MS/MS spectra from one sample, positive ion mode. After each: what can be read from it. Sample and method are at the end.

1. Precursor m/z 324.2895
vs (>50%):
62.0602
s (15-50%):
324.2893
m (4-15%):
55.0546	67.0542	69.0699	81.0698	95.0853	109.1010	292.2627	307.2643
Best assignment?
[M+H]+ of NAE 18:2, C20H37NO2. (p = 0.99). Retention time: 508 s.
Annotated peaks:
  55.0546 C4H7+
  62.0602 C2H8NO+
  67.0542 C5H7+
  69.0699 C5H9+
  81.0698 C6H9+
  95.0853 C7H11+
  109.1010 C8H13+
  292.2627 C19H34NO+
  324.2893 C20H38NO2+ precursor

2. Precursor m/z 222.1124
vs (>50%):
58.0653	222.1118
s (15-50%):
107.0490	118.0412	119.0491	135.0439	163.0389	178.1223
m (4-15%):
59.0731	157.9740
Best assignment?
Ion formula C12H16NO3+; adduct and structure open. (p = 1.00). Retention time: 509 s.
Annotated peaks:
  58.0653 C3H8N+
  107.0490 C7H7O+
  118.0412 C8H6O+•
  119.0491 C8H7O+
  135.0439 C8H7O2+
  163.0389 C9H7O3+
  178.1223 C11H16NO+
  222.1118 C12H16NO3+ precursor

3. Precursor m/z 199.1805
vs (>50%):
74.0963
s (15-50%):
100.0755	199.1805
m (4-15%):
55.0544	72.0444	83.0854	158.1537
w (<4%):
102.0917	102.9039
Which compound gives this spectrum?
C11H23N2O+; most likely C11H22N2O as [M+H]+. No structure assigned. (p = 0.96). Retention time: 509 s.
Annotated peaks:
  55.0544 C4H7+
  72.0444 C3H6NO+
  74.0963 C4H12N+
  83.0854 C6H11+
  100.0755 C5H10NO+
  158.1537 C9H20NO+
  199.1805 C11H23N2O+ precursor
Chance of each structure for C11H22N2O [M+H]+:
  3-cyclohexyl-1,1-diethylurea, CCN(CC)C(=O)NC1CCCCC1, p=0.20
  not listed, p=0.80

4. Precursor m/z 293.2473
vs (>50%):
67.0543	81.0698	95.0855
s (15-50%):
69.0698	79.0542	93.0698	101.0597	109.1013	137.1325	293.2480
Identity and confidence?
Ion formula C19H33O2+; adduct and structure open. (p = 1.00). Retention time: 510 s.
Annotated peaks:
  67.0543 C5H7+
  69.0698 C5H9+
  79.0542 C6H7+
  81.0698 C6H9+
  93.0698 C7H9+
  95.0855 C7H11+
  101.0597 C5H9O2+
  109.1013 C8H13+
  137.1325 C10H17+
  293.2480 C19H33O2+ precursor

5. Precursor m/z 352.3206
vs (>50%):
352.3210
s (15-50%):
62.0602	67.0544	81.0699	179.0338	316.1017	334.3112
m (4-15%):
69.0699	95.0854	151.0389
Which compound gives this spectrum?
[M+H]+ of NAE 20:2, C22H41NO2 (rule-based lipid annotation). Retention time: 510 s.
Annotated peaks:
  62.0602 C2H8NO+
  67.0544 C5H7+
  69.0699 C5H9+
  81.0699 C6H9+
  95.0854 C7H11+
  334.3112 C22H40NO+
  352.3210 C22H42NO2+ precursor

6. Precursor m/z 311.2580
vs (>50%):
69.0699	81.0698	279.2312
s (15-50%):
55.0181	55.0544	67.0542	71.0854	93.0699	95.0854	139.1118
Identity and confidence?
Ion formula C19H35O3+; adduct and structure open. Likely class: Fatty Acyls. (p = 1.00). Retention time: 510 s.
Annotated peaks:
  55.0181 C3H3O+
  55.0544 C4H7+
  67.0542 C5H7+
  69.0699 C5H9+
  71.0854 C5H11+
  81.0698 C6H9+
  93.0699 C7H9+
  95.0854 C7H11+
  139.1118 C9H15O+
  279.2312 C18H31O2+

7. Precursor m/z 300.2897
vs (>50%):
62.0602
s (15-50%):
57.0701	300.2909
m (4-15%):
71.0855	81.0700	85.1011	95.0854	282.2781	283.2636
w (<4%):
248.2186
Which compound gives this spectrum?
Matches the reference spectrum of Palmitoylethanolamide. Formula C18H37NO2, ion [M+H]+, structure CCCCCCCCCCCCCCCC(=O)NCCO. In shorthand, NAE 16:0. Chain, branch and double-bond positions are not determined. Retention time: 511 s.
Annotated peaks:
  57.0701 C4H9+
  62.0602 C2H8NO+
  71.0855 C5H11+
  81.0700 C6H9+
  85.1011 C6H13+
  95.0854 C7H11+
  282.2781 C18H36NO+
  283.2636 C18H35O2+
  300.2909 C18H38NO2+ precursor

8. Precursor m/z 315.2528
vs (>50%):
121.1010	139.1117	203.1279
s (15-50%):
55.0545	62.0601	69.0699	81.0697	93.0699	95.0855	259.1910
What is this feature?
C18H34O4, seen as [M+H]+. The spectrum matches Dibutyl sebacate, CCCCOC(=O)CCCCCCCCC(=O)OCCCC (MSI level 2). Retention time: 512 s.
Annotated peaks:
  55.0545 C4H7+
  69.0699 C5H9+
  81.0697 C6H9+
  93.0699 C7H9+
  95.0855 C7H11+
  121.1010 C9H13+
  139.1117 C9H15O+
  203.1279 C10H19O4+
  259.1910 C14H27O4+ (piece *OC(=O)CCCCCCCCC(=O)OCCCC)

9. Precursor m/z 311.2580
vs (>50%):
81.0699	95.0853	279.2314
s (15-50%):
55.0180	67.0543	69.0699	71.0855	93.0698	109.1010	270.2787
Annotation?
Ion formula C19H35O3+; adduct and structure open. (p = 1.00). Retention time: 514 s.
Annotated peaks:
  55.0180 C3H3O+
  67.0543 C5H7+
  69.0699 C5H9+
  71.0855 C5H11+
  81.0699 C6H9+
  93.0698 C7H9+
  95.0853 C7H11+
  109.1010 C8H13+
  279.2314 C18H31O2+

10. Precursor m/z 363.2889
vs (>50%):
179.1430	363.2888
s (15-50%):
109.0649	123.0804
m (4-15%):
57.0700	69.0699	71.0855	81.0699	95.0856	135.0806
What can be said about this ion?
Ion formula C23H39O3+; adduct and structure open. (p = 0.96). Retention time: 514 s.
Annotated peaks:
  57.0700 C4H9+
  69.0699 C5H9+
  71.0855 C5H11+
  81.0699 C6H9+
  95.0856 C7H11+
  109.0649 C7H9O+
  123.0804 C8H11O+
  135.0806 C9H11O+
  179.1430 C12H19O+
  363.2888 C23H39O3+ precursor

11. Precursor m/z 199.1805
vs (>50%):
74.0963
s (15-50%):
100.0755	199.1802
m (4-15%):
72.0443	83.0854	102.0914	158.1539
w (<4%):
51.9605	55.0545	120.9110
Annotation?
C11H23N2O+; most likely C11H22N2O as [M+H]+. No structure assigned. (p = 0.95). Retention time: 514 s.
Annotated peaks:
  72.0443 C3H6NO+
  74.0963 C4H12N+
  83.0854 C6H11+
  100.0755 C5H10NO+
  102.0914 C5H12NO+
  158.1539 C9H20NO+
  199.1802 C11H23N2O+ precursor
Chance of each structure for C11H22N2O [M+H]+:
  3-cyclohexyl-1,1-diethylurea, CCN(CC)C(=O)NC1CCCCC1, p=0.20
  not listed, p=0.80

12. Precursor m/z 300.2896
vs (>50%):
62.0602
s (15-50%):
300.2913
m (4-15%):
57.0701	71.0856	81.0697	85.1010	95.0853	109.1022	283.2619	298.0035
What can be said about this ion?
[M+H]+, C18H37NO2, C(CCC)CCCCCCCCCCCC(=O)NCCO, Palmitoylethanolamide [level 2] Branching and double-bond position are not determined by this spectrum. Retention time: 515 s.
Annotated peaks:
  57.0701 C4H9+
  62.0602 C2H8NO+
  71.0856 C5H11+
  81.0697 C6H9+
  85.1010 C6H13+
  95.0853 C7H11+
  283.2619 C18H35O2+
  300.2913 C18H38NO2+ precursor

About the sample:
Source: Mus musculus
Mass spectrometer: Q Exactive
Run details: material: feces; genotype: Baat knockout; extract: 70% methanol
Title: BAAT knockout mouse metabolome
